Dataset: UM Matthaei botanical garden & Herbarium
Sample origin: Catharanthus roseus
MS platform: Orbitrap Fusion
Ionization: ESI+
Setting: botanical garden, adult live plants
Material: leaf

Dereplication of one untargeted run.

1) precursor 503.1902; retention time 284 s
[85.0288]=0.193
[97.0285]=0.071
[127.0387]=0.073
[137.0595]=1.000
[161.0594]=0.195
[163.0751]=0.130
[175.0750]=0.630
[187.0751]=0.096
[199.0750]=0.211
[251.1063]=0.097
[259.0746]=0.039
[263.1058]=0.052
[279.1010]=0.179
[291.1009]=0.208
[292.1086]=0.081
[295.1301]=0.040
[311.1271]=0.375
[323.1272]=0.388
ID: Composition C26H31O10+; not identified further. (p = 1.00).
Peak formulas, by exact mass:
- m/z 85.0288 C4H5O2+
- m/z 97.0285 C5H5O2+
- m/z 127.0387 C6H7O3+
- m/z 137.0595 C8H9O2+
- m/z 161.0594 C10H9O2+
- m/z 163.0751 C10H11O2+
- m/z 175.0750 C11H11O2+
- m/z 187.0751 C12H11O2+
- m/z 199.0750 C13H11O2+
- m/z 251.1063 C17H15O2+
- m/z 263.1058 C18H15O2+
- m/z 279.1010 C18H15O3+
- m/z 291.1009 C19H15O3+
- m/z 311.1271 C19H19O4+ (loss of C7H12O6)
- m/z 323.1272 C20H19O4+ (loss of C6H12O6)

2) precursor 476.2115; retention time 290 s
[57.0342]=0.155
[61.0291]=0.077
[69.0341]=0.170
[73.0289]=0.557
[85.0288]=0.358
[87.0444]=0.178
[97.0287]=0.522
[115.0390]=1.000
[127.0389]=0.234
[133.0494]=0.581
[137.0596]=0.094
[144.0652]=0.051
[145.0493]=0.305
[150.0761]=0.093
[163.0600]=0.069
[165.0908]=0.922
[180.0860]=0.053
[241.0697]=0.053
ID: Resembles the [M+NH4]+ spectrum of a known compound (CC(C)=CCc1cc(OC2OC(COC3OCC(O)(CO)C3O)C(O)C(O)C2O)ccc1O, m/z 490.2283); the precursor differs by -CH2. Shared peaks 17, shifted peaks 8. Likely C21H30O11, observed as [M+NH4]+. Treat the relationship as a lead only.
Peak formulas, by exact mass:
- m/z 57.0342 C3H5O+
- m/z 61.0291 C2H5O2+
- m/z 69.0341 C4H5O+
- m/z 73.0289 C3H5O2+
- m/z 85.0288 C4H5O2+
- m/z 87.0444 C4H7O2+
- m/z 97.0287 C5H5O2+
- m/z 115.0390 C5H7O3+
- m/z 127.0389 C6H7O3+
- m/z 133.0494 C5H9O4+
- m/z 145.0493 C6H9O4+
- m/z 150.0761 C5H12NO4+
- m/z 163.0600 C6H11O5+
- m/z 165.0908 C10H13O2+
- m/z 180.0860 C6H14NO5+
- m/z 241.0697 C11H13O6+

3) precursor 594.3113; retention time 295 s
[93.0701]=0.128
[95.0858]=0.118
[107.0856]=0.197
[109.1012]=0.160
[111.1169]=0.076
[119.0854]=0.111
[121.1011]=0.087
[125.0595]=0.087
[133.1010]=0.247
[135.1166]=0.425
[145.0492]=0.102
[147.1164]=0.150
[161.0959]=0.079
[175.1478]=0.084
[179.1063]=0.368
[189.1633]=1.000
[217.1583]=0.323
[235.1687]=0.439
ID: Likely formula C27H44O13 ([M+NH4]+, ion C27H48NO13+). (p = 0.99).
Peak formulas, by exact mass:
- m/z 93.0701 C7H9+
- m/z 95.0858 C7H11+
- m/z 107.0856 C8H11+
- m/z 109.1012 C8H13+
- m/z 111.1169 C8H15+
- m/z 119.0854 C9H11+
- m/z 121.1011 C9H13+
- m/z 125.0595 C7H9O2+
- m/z 133.1010 C10H13+
- m/z 135.1166 C10H15+
- m/z 145.0492 C6H9O4+
- m/z 147.1164 C11H15+
- m/z 161.0959 C11H13O+
- m/z 175.1478 C13H19+
- m/z 179.1063 C11H15O2+
- m/z 189.1633 C14H21+
- m/z 217.1583 C15H21O+
- m/z 235.1687 C15H23O2+

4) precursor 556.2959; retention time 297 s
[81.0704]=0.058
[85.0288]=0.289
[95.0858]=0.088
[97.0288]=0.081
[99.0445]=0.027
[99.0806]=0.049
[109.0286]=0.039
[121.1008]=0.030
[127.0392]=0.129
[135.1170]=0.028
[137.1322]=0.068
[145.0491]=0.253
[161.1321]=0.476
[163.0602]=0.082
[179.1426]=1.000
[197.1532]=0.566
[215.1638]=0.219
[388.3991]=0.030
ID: Likely formula C24H42O13 ([M+NH4]+, ion C24H46NO13+). Class: Fatty Acyls. (p = 0.97).
Peak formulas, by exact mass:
- m/z 81.0704 C6H9+
- m/z 85.0288 C4H5O2+
- m/z 95.0858 C7H11+
- m/z 97.0288 C5H5O2+
- m/z 99.0806 C6H11O+
- m/z 127.0392 C6H7O3+
- m/z 137.1322 C10H17+
- m/z 145.0491 C6H9O4+
- m/z 161.1321 C12H17+
- m/z 163.0602 C6H11O5+
- m/z 179.1426 C12H19O+
- m/z 197.1532 C12H21O2+
- m/z 215.1638 C12H23O3+

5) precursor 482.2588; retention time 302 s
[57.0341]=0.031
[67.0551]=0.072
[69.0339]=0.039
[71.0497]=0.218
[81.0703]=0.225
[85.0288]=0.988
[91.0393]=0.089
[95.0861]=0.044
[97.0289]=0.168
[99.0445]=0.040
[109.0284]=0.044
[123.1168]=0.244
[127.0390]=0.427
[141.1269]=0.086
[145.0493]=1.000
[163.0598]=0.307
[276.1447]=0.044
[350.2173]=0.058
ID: Likely formula C21H36O11 ([M+NH4]+, ion C21H40NO11+). Class: Organooxygen compounds. (p = 0.99).
Peak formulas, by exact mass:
- m/z 67.0551 C5H7+
- m/z 71.0497 C4H7O+
- m/z 81.0703 C6H9+
- m/z 85.0288 C4H5O2+
- m/z 91.0393 C3H7O3+
- m/z 95.0861 C7H11+
- m/z 97.0289 C5H5O2+
- m/z 109.0284 C6H5O2+
- m/z 123.1168 C9H15+
- m/z 127.0390 C6H7O3+
- m/z 141.1269 C9H17O+
- m/z 145.0493 C6H9O4+
- m/z 163.0598 C6H11O5+
- m/z 276.1447 C12H22NO6+
- m/z 350.2173 C16H32NO7+ (loss of C5H8O4)

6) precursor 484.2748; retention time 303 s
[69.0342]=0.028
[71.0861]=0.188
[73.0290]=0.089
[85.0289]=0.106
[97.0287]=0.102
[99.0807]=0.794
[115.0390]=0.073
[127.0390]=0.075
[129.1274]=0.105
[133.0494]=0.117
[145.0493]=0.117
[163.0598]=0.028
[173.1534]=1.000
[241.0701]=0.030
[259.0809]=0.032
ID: Likely formula C21H38O11 ([M+NH4]+, ion C21H42NO11+). Class: Fatty Acyls. (p = 0.98).
Peak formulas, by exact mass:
- m/z 71.0861 C5H11+
- m/z 73.0290 C3H5O2+
- m/z 85.0289 C4H5O2+
- m/z 97.0287 C5H5O2+
- m/z 99.0807 C6H11O+
- m/z 115.0390 C5H7O3+
- m/z 127.0390 C6H7O3+
- m/z 129.1274 C8H17O+
- m/z 133.0494 C5H9O4+
- m/z 145.0493 C6H9O4+
- m/z 173.1534 C10H21O2+

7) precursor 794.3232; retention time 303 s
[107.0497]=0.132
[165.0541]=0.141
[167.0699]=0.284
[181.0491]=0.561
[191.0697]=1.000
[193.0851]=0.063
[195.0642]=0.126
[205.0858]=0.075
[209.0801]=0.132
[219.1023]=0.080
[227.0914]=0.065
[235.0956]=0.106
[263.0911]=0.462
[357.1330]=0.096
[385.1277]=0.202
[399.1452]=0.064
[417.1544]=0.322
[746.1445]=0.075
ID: Likely formula C38H48O17 ([M+NH4]+, ion C38H52NO17+). Class: Lignan glycosides. (p = 0.91).
Peak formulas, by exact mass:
- m/z 107.0497 C7H7O+
- m/z 165.0541 C9H9O3+
- m/z 167.0699 C9H11O3+
- m/z 181.0491 C9H9O4+
- m/z 191.0697 C11H11O3+
- m/z 193.0851 C11H13O3+
- m/z 205.0858 C12H13O3+
- m/z 209.0801 C11H13O4+
- m/z 219.1023 C13H15O3+
- m/z 227.0914 C11H15O5+
- m/z 235.0956 C13H15O4+
- m/z 263.0911 C14H15O5+
- m/z 357.1330 C20H21O6+
- m/z 385.1277 C21H21O7+
- m/z 399.1452 C22H23O7+
- m/z 417.1544 C22H25O8+

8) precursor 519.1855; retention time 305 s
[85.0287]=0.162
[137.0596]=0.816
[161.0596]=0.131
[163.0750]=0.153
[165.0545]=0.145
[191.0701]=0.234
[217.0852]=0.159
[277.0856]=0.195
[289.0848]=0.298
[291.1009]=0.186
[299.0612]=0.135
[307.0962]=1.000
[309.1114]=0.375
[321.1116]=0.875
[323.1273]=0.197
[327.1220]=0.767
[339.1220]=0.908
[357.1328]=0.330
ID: Composition C26H31O11+; not identified further. (p = 0.98).
Peak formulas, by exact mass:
- m/z 85.0287 C4H5O2+
- m/z 137.0596 C8H9O2+
- m/z 161.0596 C10H9O2+
- m/z 163.0750 C10H11O2+
- m/z 165.0545 C9H9O3+
- m/z 191.0701 C11H11O3+
- m/z 217.0852 C13H13O3+
- m/z 277.0856 C18H13O3+
- m/z 291.1009 C19H15O3+
- m/z 299.0612 C9H15O11+
- m/z 307.0962 C19H15O4+
- m/z 309.1114 C19H17O4+
- m/z 321.1116 C20H17O4+ (loss of C6H14O7)
- m/z 323.1273 C20H19O4+ (loss of C6H12O7)
- m/z 327.1220 C19H19O5+ (loss of C7H12O6)
- m/z 339.1220 C20H19O5+ (loss of C6H12O6)
- m/z 357.1328 C20H21O6+ (loss of C6H10O5)
